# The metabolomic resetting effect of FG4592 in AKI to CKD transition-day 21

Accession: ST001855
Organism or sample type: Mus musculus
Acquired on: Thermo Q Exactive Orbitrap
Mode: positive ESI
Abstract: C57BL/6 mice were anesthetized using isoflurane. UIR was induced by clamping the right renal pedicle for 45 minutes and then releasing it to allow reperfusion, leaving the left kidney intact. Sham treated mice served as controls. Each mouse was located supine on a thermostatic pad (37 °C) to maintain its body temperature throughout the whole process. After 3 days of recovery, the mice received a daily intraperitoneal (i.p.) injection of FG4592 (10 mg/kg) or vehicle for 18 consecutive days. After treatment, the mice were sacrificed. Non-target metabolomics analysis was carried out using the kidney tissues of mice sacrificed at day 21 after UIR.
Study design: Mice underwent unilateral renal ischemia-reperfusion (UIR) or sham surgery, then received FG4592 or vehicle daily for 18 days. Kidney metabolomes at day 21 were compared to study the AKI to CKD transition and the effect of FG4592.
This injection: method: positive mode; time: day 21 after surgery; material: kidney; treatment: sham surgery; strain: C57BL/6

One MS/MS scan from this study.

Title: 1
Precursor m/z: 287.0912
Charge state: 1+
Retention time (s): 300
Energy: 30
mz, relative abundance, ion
84.0812, 7, 
131.0494, 11, C9H7O+ loss of C7H8O4
183.0289, 100, C8H7O5+ loss of C8H8
184.0321, 4, 
186.0159, 7, 
241.1190, 6, 
241.1545, 55, 
287.0931, 58, C16H15O5+ (precursor)
$$$$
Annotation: C16H15O5+; most likely C16H14O5 as [M+H]+. No structure assigned.
